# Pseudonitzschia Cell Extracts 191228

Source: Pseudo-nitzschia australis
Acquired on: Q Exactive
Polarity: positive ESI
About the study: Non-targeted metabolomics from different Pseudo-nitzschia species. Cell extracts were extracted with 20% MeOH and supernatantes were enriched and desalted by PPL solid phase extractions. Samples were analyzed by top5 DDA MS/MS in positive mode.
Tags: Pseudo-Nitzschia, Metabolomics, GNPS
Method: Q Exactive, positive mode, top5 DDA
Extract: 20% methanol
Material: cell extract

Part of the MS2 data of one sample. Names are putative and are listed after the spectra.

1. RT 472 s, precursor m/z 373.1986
data = [(373.1993, 1.000, "C20H30NaO5+ precursor"), (356.1551, 0.021), (355.1880, 0.064, "C20H28NaO4+ (loss of H2O)"), (337.1970, 0.053), (335.2165, 0.013), (335.1832, 0.273, "C17H28NaO5+ (loss of C3H2)"), (317.1717, 0.032), (219.0993, 0.188, "C11H16NaO3+"), (193.0844, 0.015, "C9H14NaO3+"), (123.0809, 0.016, "C8H11O+"), (119.0858, 0.012, "C9H11+"), (117.0704, 0.012, "C9H9+"), (107.0859, 0.014, "C8H11+")]
2. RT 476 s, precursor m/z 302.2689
data = [(302.2690, 1.000, "C17H36NO3+ precursor"), (246.2064, 0.071, "C13H28NO3+ (loss of C4H8)"), (214.2166, 0.056, "C13H28NO+ (loss of C4H8O2)"), (198.1853, 0.726, "C12H24NO+"), (158.1540, 0.055, "C9H20NO+"), (156.1384, 0.030, "C9H18NO+"), (146.1176, 0.078, "C7H16NO2+"), (140.1434, 0.107, "C9H18N+"), (128.1072, 0.029, "C7H14NO+"), (124.1123, 0.051, "C8H14N+")]
3. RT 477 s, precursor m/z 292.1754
data = [(215.1279, 0.214, "C11H19O4+ (loss of C2H7NO2)"), (155.1067, 0.121, "C9H15O2+"), (95.0860, 1.000, "C7H11+")]
4. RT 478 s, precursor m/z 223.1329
data = [(223.1327, 0.552, "C13H19O3+ precursor"), (205.1223, 0.081, "C13H17O2+ (loss of H2O)"), (181.1224, 0.612, "C11H17O2+ (loss of C2H2O)"), (165.0910, 0.086, "C10H13O2+ (loss of C3H6O)"), (163.1120, 0.075, "C11H15O+ (loss of C2H4O2)"), (149.0234, 0.682), (145.1014, 0.100, "C11H13+ (loss of C2H6O3)"), (139.0754, 0.094, "C8H11O2+ (loss of C5H8O)"), (125.0963, 1.000, "C8H13O+ (loss of C5H6O2)"), (121.1014, 0.078, "C9H13+"), (107.0860, 0.688, "C8H11+"), (97.0290, 0.071, "C5H5O2+"), (83.0861, 0.284, "C6H11+"), (83.0497, 0.079, "C5H7O+")]
5. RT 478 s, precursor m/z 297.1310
data = [(297.1311, 1.000, "C13H22NaO6+ precursor"), (279.1752, 0.053), (250.9387, 0.220), (237.1095, 0.289, "C11H18NaO4+ (loss of C2H4O2)"), (232.9281, 0.416), (215.1275, 0.074, "C11H19O4+ (loss of C2H3NaO2)"), (214.9174, 0.046), (204.9333, 0.094), (183.1169, 0.049), (176.9385, 0.051), (169.1013, 0.065), (155.1065, 0.079, "C9H15O2+"), (95.0860, 0.588, "C7H11+"), (84.9602, 0.057)]
6. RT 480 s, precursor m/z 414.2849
data = [(297.1848, 0.386, "C20H25O2+"), (169.1012, 0.193, "C13H13+"), (161.0962, 0.442, "C11H13O+"), (137.0962, 1.000, "C9H13O+"), (133.1014, 0.288, "C10H13+"), (131.0856, 0.187, "C10H11+"), (119.0858, 0.291, "C9H11+"), (117.0702, 0.321, "C9H9+"), (107.0859, 0.299, "C8H11+"), (105.0703, 0.199, "C8H9+"), (95.0861, 0.242, "C7H11+"), (93.0704, 0.259, "C7H9+"), (91.0548, 0.306, "C7H7+"), (79.0549, 0.227, "C6H7+")]
7. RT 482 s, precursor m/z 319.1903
data = [(319.1897, 0.330, "C19H27O4+ precursor"), (287.1641, 1.000, "C18H23O3+ (loss of CH4O)"), (269.1531, 0.308, "C18H21O2+ (loss of CH6O2)"), (241.1590, 0.151, "C17H21O+ (loss of C2H6O3)"), (231.1381, 0.896, "C15H19O2+ (loss of C4H8O2)"), (215.1072, 0.212, "C14H15O2+"), (213.1274, 0.390, "C15H17O+"), (203.1068, 0.392, "C13H15O2+"), (197.0965, 0.129), (187.1120, 0.189, "C13H15O+"), (185.1325, 0.144, "C14H17+"), (169.1015, 0.161, "C13H13+"), (145.1012, 0.155, "C11H13+"), (133.0650, 0.150, "C9H9O+")]
8. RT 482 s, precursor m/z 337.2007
data = [(337.1986, 0.310, "C19H29O5+ precursor"), (319.1906, 0.337, "C19H27O4+ (loss of H2O)"), (287.1642, 0.848, "C18H23O3+ (loss of CH6O2)"), (269.1537, 0.378, "C18H21O2+ (loss of CH8O3)"), (251.1433, 0.141, "C18H19O+ (loss of CH10O4)"), (241.1585, 0.147, "C17H21O+ (loss of C2H8O4)"), (231.1381, 1.000, "C15H19O2+"), (215.1067, 0.273), (213.1276, 0.438), (203.1067, 0.389, "C13H15O2+"), (187.1119, 0.153, "C13H15O+"), (169.1013, 0.162, "C13H13+"), (161.0961, 0.139, "C11H13O+"), (133.0649, 0.139, "C9H9O+")]

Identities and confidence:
1 (373.1986): C20H30NaO5+; most likely C20H30O5 as [M+Na]+. No structure assigned.
2 (302.2689): Ion formula C17H36NO3+; adduct and structure open. Confidence 0.93.
3 (292.1754): C13H26NO6+; most likely C13H22O6 as [M+NH4]+. No structure assigned. Likely class: Carboxylic acids and derivatives.
4 (223.1329): Ion formula C13H19O3+; adduct and structure open.
5 (297.1310): C13H22NaO6+; most likely C13H22O6 as [M+Na]+. No structure assigned. Likely class: Carboxylic acids and derivatives. Confidence 0.95.
Possible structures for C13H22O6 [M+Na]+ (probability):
2,2-bis(acetyloxymethyl)pentyl acetate, CCCC(COC(C)=O)(COC(C)=O)COC(C)=O, p=0.14
4,7-diacetyloxyheptyl acetate, CC(=O)OCCCC(CCCOC(C)=O)OC(C)=O, p=0.06
(3,5-diacetyloxy-2,4-dimethylpentyl) acetate, CC(=O)OCC(C)C(OC(C)=O)C(C)COC(C)=O, p=0.06
CCCCC(OC(C)=O)C(COC(C)=O)OC(C)=O (in silico), p=0.06
other, p=0.68
6 (414.2849): Ion formula C22H40NO6+; adduct and structure open.
7 (319.1903): Ion formula C19H27O4+; adduct and structure open. Confidence 0.99. May be an in-source fragment of 8.
8 (337.2007): Ion formula C19H29O5+; adduct and structure open. Confidence 0.98.
